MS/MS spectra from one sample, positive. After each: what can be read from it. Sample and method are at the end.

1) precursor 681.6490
100.1126 6 C6H14N+
364.3540 12 C24H46NO+
381.3823 40 C24H49N2O+
645.6274 100 C42H81N2O2+
663.6357 29 C42H83N2O3+
681.6493 51 precursor
What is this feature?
Ion formula C42H85N2O4+; adduct and structure open. Likely class: Fatty Acyls. Estimated probability 0.98. RT 10.0 min.

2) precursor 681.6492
100.1131 5 C6H14N+
364.3580 12 C24H46NO+
381.3840 39 C24H49N2O+
645.6273 100 C42H81N2O2+
663.6357 25 C42H83N2O3+
681.6475 43 precursor
Best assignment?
Likely formula C42H84N2O4 ([M+H]+, ion C42H85N2O4+). Likely class: Fatty Acyls. Estimated probability 0.98. RT 10.0 min.
Chance of each structure for C42H84N2O4 [M+H]+: CCCCCCC(O)CCCCCCCCCCC(=O)NCCCCCCNC(=O)CCCCCCCCCCC(O)CCCCCC: 0.30; CCCCCCCCC(O)CCCCCCCCC(=O)NCCCCCCNC(=O)CCCCCCCCC(O)CCCCCCCC: 0.05; something else: 0.65

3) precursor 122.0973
51.0261 3
53.0407 7
65.0402 5
66.0498 4
77.0401 25
79.0555 34 C6H7+
80.0507 3 C5H6N+
81.0706 4 C6H9+
92.0486 3 C6H6N+
94.0653 3 C6H8N+
106.0660 27 C7H8N+
107.0739 13
120.0811 9
122.0970 100 precursor
Best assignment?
Likely formula C8H11N ([M+H]+, ion C8H12N+). Likely class: Pyridines and derivatives. Estimated probability 0.99. RT 10.0 min.
Chance of each structure for C8H11N [M+H]+: 2,4,6-Trimethylpyridine, Cc1cc(C)nc(C)c1: 0.15; 2,3,6-trimethylpyridine, Cc1ccc(C)c(C)n1: 0.06; 2,3,5-Trimethylpyridine, Cc1cnc(C)c(C)c1: 0.04; something else: 0.75

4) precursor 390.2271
91.0561 10
105.0708 37 C8H9+
107.0494 39 C7H7O+
119.0859 7 C9H11+
121.0653 16 C8H9O+
133.0651 100 C9H9O+
145.0662 18 C10H9O+
147.0812 36 C10H11O+
163.0754 41 C10H11O2+
171.0849 7
173.0823 20 C8H13O4+
181.0851 15 C10H13O3+
207.1044 10
373.1902 19
Identity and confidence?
Ion formula C22H32NO5+; adduct and structure open. Estimated probability 0.99. RT 10.3 min.

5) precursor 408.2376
77.0415 3
80.0466 6
105.0716 48
107.0517 50
119.0880 18
121.0684 8
130.1646 8
133.0650 100 C9H9O+
145.0663 16
147.0823 13
149.0251 17
181.0887 71
Identity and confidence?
Ion formula C22H34NO6+; adduct and structure open. Another ion of the same compound would help confirm this. Estimated probability 0.95. RT 10.6 min.

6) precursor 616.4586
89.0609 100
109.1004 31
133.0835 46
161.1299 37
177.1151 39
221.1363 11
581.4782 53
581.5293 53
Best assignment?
Not annotated. RT 10.5 min.

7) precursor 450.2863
105.0694 15 C8H9+
107.0499 29 C7H7O+
119.0869 15 C9H11+
121.0663 12
129.0751 9
133.0656 100 C9H9O+
135.0824 10
145.0653 12 C10H9O+
147.0820 69
163.0766 18 C10H11O2+
181.0885 38
223.1392 9
349.1626 10 C19H25O6+
433.2546 30 C25H37O6+
What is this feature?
Ion formula C25H40NO6+; adduct and structure open. Likely class: Benzene and substituted derivatives. Estimated probability 0.99. RT 10.3 min.

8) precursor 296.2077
45.0378 37
57.0700 10 C4H9+
67.0583 11
73.0295 100 C3H5O2+
87.0478 9
89.0591 87 C4H9O2+
95.0848 13 C7H11+
101.0968 25 C6H13O+
102.1279 20
107.0685 3
133.0847 32 C6H13O3+
177.1161 26
195.1210 32 C8H19O5+
251.1841 63 C12H27O5+
What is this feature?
Ion formula C13H30NO6+; adduct and structure open. Estimated probability 0.93. RT 9.9 min.

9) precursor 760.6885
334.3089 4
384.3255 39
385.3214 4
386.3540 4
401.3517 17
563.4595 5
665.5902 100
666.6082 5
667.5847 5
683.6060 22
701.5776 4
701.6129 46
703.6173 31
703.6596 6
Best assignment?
No annotation. RT 9.9 min.

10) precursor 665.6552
100.1125 6 C6H14N+
364.3582 6 C24H46NO+
366.3730 6 C24H48NO+
381.3837 23 C24H49N2O+
383.3999 25 C24H51N2O+
474.3142 8
530.3740 6
586.4371 13
647.6425 100 C42H83N2O2+
665.6529 37 precursor
Annotation?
Ion formula C42H85N2O3+; adduct and structure open. Likely class: Fatty Acyls. Estimated probability 1.00. RT 10.5 min.

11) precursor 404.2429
75.0436 17 C3H7O2+
91.0544 9 C7H7+
105.0703 42 C8H9+
107.0484 70 C7H7O+
119.0847 26 C9H11+
121.0657 50 C8H9O+
129.0704 16 C10H9+
133.0649 100 C9H9O+
135.0789 46
145.0678 28
147.0802 62 C10H11O+
149.0238 13 C8H5O3+
163.0739 69 C10H11O2+
263.1655 13 C16H23O3+
Annotation?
Ion formula C23H34NO5+; adduct and structure open. Estimated probability 0.98. RT 10.6 min.

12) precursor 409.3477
69.0725 8
81.0709 14 C6H9+
83.0867 8 C6H11+
95.0869 12 C7H11+
109.1017 11 C8H13+
121.0649 100 C8H9O+
135.0798 9 C9H11O+
135.1170 11 C10H15+
147.0793 16 C10H11O+
161.0970 8 C11H13O+
163.1487 10 C12H19+
173.0956 9 C12H13O+
177.1654 12 C13H21+
409.3485 28 precursor
What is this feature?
Likely formula C29H44O ([M+H]+, ion C29H45O+). Likely class: Steroids and steroid derivatives. Estimated probability 0.90. RT 10.0 min.
Chance of each structure for C29H44O [M+H]+: C=C(C)C(CC)CCC(C)C1CCC2C3CCC4=CC(=O)C=CC4(C)C3CCC12C (in silico): 0.14; something else: 0.86

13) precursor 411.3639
69.0716 3
71.0865 3
81.0706 5 C6H9+
95.0862 7 C7H11+
97.1009 3
109.1010 7 C8H13+
111.1173 3
121.0647 100 C8H9O+
123.1163 4
135.0801 6 C9H11O+
147.0801 14 C10H11O+
161.0956 8 C11H13O+
175.1111 4 C12H15O+
411.3608 16 precursor
Best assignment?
Ion formula C29H47O+; adduct and structure open. Estimated probability 1.00. RT 10.4 min.
Chance of each structure for C29H46O [M+H]+: stigmast-1,4-dien-3-one, CCC(CCC(C)C1CCC2C3CCC4=CC(=O)C=CC4(C)C3CCC12C)C(C)C: 0.40; 5DFB5B8A-B23B-476A-A16D-E3081D5A7195, CCC(CCC(C)C1CCC2C3CCC4=CC=CC(=O)C4(C)C3CCC12C)C(C)C: 0.04; something else: 0.56

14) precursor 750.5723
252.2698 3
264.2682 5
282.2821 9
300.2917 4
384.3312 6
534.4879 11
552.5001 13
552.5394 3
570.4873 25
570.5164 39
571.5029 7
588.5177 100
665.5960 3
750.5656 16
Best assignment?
Unassigned. RT 10.3 min.

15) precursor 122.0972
53.0414 6
65.0396 4 C5H5+
66.0471 3
77.0397 28 C6H5+
78.0342 8 C5H4N+
79.0554 42 C6H7+
80.0521 7
81.0700 7 C6H9+
92.0494 4 C6H6N+
105.0583 4
106.0648 37 C7H8N+
107.0729 22
120.0810 11
122.0959 100 precursor
What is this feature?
Likely formula C8H11N ([M+H]+, ion C8H12N+). Likely class: Pyridines and derivatives. Estimated probability 0.99. RT 9.9 min.
Chance of each structure for C8H11N [M+H]+: 2,4,6-Trimethylpyridine, Cc1cc(C)nc(C)c1: 0.15; 2,3,6-trimethylpyridine, Cc1ccc(C)c(C)n1: 0.06; 2,3,5-Trimethylpyridine, Cc1cnc(C)c(C)c1: 0.04; something else: 0.75

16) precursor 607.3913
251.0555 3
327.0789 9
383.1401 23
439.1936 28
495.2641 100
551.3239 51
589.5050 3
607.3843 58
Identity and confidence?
Not annotated. RT 10.4 min.

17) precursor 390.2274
91.0559 8
105.0714 27
107.0510 37
111.0426 7 C6H7O2+
119.0861 7 C9H11+
121.0657 14 C8H9O+
133.0662 100 C9H9O+
145.0665 14
147.0812 35 C10H11O+
163.0763 29 C10H11O2+
165.0901 8 C10H13O2+
173.0809 14 C8H13O4+
181.0876 26
373.1854 24
Identity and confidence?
Ion formula C22H32NO5+; adduct and structure open. Estimated probability 0.99. RT 10.0 min.

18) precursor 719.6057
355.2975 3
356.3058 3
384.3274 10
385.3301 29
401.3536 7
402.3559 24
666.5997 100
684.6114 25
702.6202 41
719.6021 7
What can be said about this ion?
Not annotated. RT 10.3 min.

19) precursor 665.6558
100.1134 8 C6H14N+
364.3575 8 C24H46NO+
366.3730 8 C24H48NO+
381.3835 26 C24H49N2O+
383.3990 27 C24H51N2O+
647.6409 100 C42H83N2O2+
665.6514 37 precursor
Best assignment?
Likely formula C42H84N2O3 ([M+H]+, ion C42H85N2O3+). Likely class: Fatty Acyls. Estimated probability 1.00. RT 10.5 min.
Chance of each structure for C42H84N2O3 [M+H]+: CCCCCCCCCCCCCCCCCC(=O)NCCCCCCNC(=O)CCCCCCCCCCC(O)CCCCCC (in silico): 0.16; CCCCCCCCCCCCCCCCCC(=O)NCCCCCCNC(=O)CC(O)CCCCCCCCCCCCCCC (in silico): 0.04; something else: 0.80

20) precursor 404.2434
103.0532 17 C8H7+
105.0726 62
107.0493 68 C7H7O+
109.0678 16
119.0869 36 C9H11+
131.0533 18
133.0648 100 C9H9O+
135.0775 15
145.0627 24
147.0815 68 C10H11O+
163.0743 88 C10H11O2+
165.0914 31 C10H13O2+
181.0834 40
207.1015 16 C12H15O3+
Which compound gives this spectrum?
Ion formula C23H34NO5+; adduct and structure open. Estimated probability 0.98. RT 10.0 min.

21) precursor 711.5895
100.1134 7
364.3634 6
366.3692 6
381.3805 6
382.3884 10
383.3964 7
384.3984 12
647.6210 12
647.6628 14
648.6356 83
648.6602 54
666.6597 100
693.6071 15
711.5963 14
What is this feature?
Unknown. RT 10.6 min.

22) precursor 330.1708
91.0549 33 C7H7+
103.0548 16 C8H7+
105.0708 74
107.0500 51 C7H7O+
115.0541 18 C9H7+
121.0661 39 C8H9O+
131.0494 17
131.0856 16
133.0653 100 C9H9O+
145.0658 20 C10H9O+
159.0805 15 C11H11O+
163.0767 62 C10H11O2+
177.0918 20
189.0919 16 C12H13O2+
Annotation?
C19H20O4, [M+NH4]+: 2,2`-{Methylenebis[(4,1-phenylene)oxymethylene]}bis(oxirane) or an isomer (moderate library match). c1cc(OCC2CO2)ccc1Cc1ccc(OCC2CO2)cc1. RT 9.9 min.

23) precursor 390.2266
91.0555 12 C7H7+
105.0709 40 C8H9+
107.0503 39 C7H7O+
119.0863 12 C9H11+
121.0660 17 C8H9O+
133.0648 100 C9H9O+
135.0797 11 C9H11O+
145.0645 15 C10H9O+
147.0800 42 C10H11O+
163.0749 36 C10H11O2+
165.0926 8
173.0816 21 C8H13O4+
181.0862 18 C10H13O3+
373.1805 36
Identity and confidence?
Ion formula C22H32NO5+; adduct and structure open. Estimated probability 0.99. RT 9.9 min.

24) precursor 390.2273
91.0553 8 C7H7+
105.0706 24 C8H9+
107.0507 31
121.0649 15 C8H9O+
133.0655 100 C9H9O+
135.0812 9 C9H11O+
145.0663 14
147.0807 44 C10H11O+
155.0728 11
163.0751 40 C10H11O2+
173.0828 21
181.0856 25 C10H13O3+
207.1022 9 C12H15O3+
373.1868 38
Annotation?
Ion formula C22H32NO5+; adduct and structure open. Estimated probability 0.99. RT 10.3 min.

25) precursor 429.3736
95.0868 25 C7H11+
104.0622 12
107.0866 12 C8H11+
133.1025 20 C10H13+
135.1118 30
171.1205 30
175.1121 31 C12H15O+
239.1823 13
249.0568 37
253.1864 28
257.1913 14 C18H25O+
393.3533 40 C29H45+
411.3621 100 C29H47O+
429.3695 90 precursor
Which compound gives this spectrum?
Ion formula C29H49O2+; adduct and structure open. Estimated probability 0.95. RT 10.0 min.

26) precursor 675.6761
83.0869 3
95.0863 3
97.1018 5 C7H13+
109.1021 3
111.1171 3
121.1014 2
135.1170 4
149.1325 3
163.1483 2
303.3049 17 C22H39+
321.3153 30 C22H41O+
338.3403 100 C22H44NO+
339.3463 3
675.6773 5 precursor
Best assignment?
Ion formula C44H87N2O2+; adduct and structure open. Estimated probability 0.98. RT 9.8 min.

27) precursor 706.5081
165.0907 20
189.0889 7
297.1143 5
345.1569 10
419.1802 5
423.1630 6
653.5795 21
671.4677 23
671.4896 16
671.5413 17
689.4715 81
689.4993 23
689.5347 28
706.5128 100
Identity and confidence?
No confident match or formula. RT 10.3 min.

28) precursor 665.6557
100.1129 8 C6H14N+
364.3584 7 C24H46NO+
366.3739 9 C24H48NO+
381.3832 27 C24H49N2O+
383.3979 27 C24H51N2O+
586.4343 3
647.6400 100 C42H83N2O2+
665.6523 36 precursor
Identity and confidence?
Likely formula C42H84N2O3 ([M+H]+, ion C42H85N2O3+). Likely class: Fatty Acyls. Estimated probability 1.00. RT 10.5 min.
Chance of each structure for C42H84N2O3 [M+H]+: CCCCCCCCCCCCCCCCCC(=O)NCCCCCCNC(=O)CCCCCCCCCCC(O)CCCCCC (in silico): 0.16; CCCCCCCCCCCCCCCCCC(=O)NCCCCCCNC(=O)CC(O)CCCCCCCCCCCCCCC (in silico): 0.04; something else: 0.80

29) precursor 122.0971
41.0437 2
53.0417 6
65.0401 6
66.0473 4
77.0400 32 C6H5+
78.0373 3
79.0555 31 C6H7+
80.0491 6 C5H6N+
81.0717 6
92.0500 3 C6H6N+
106.0652 30 C7H8N+
107.0738 17
120.0795 10
122.0970 100 precursor
Identity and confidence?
Likely formula C8H11N ([M+H]+, ion C8H12N+). Likely class: Pyridines and derivatives. Estimated probability 0.99. RT 10.0 min.
Chance of each structure for C8H11N [M+H]+: 2,4,6-Trimethylpyridine, Cc1cc(C)nc(C)c1: 0.15; 2,3,6-trimethylpyridine, Cc1ccc(C)c(C)n1: 0.06; 2,3,5-Trimethylpyridine, Cc1cnc(C)c(C)c1: 0.04; something else: 0.75

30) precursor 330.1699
79.0562 20
91.0551 32 C7H7+
105.0693 93
107.0502 78 C7H7O+
115.0538 24 C9H7+
121.0652 47 C8H9O+
131.0879 13
133.0644 100 C9H9O+
145.0662 14 C10H9O+
159.0805 29 C11H11O+
163.0747 64 C10H11O2+
189.0899 13 C12H13O2+
211.0702 15
330.1651 22
Annotation?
Formula C19H20O4, ion [M+NH4]+. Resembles 2,2`-{Methylenebis[(4,1-phenylene)oxymethylene]}bis(oxirane) (c1cc(OCC2CO2)ccc1Cc1ccc(OCC2CO2)cc1) but not peak for peak; possibly an isomer. RT 9.9 min.

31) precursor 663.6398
100.1137 9
133.1084 2
364.3514 5
364.3651 17
381.3850 47 C24H49N2O+
381.4164 4
627.5994 3
645.5753 3
645.6265 100 C42H81N2O2+
645.6950 5
646.6190 7 C42H80NO3+
663.6459 27 precursor
What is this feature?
Best ion formula, uncertain: C42H83N2O3+. Likely class: Fatty Acyls. Estimated probability 0.76. RT 10.1 min.

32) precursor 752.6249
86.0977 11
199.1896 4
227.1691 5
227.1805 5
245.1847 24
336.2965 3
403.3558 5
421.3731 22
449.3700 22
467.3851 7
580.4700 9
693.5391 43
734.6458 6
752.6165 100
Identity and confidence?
Unknown. RT 9.9 min.

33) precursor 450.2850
105.0706 19 C8H9+
107.0447 7
107.0498 10 C7H7O+
121.0648 14 C8H9O+
133.0648 100 C9H9O+
135.0796 30 C9H11O+
147.0777 64
163.0711 6
165.0873 19
181.0843 61 C10H13O3+
223.1311 25 C13H19O3+
391.2055 6
391.2251 11
433.2574 30 C25H37O6+
Which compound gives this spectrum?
Likely formula C25H36O6 ([M+NH4]+, ion C25H40NO6+). Likely class: Benzene and substituted derivatives. Estimated probability 0.98. RT 10.0 min.

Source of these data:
Source given for the study: unidentified soil organisms
MS platform: TripleTOF 5600
Material: soil
Method: positive mode, TripleTOF 5600
Title: Nitrogen deposition soil samples
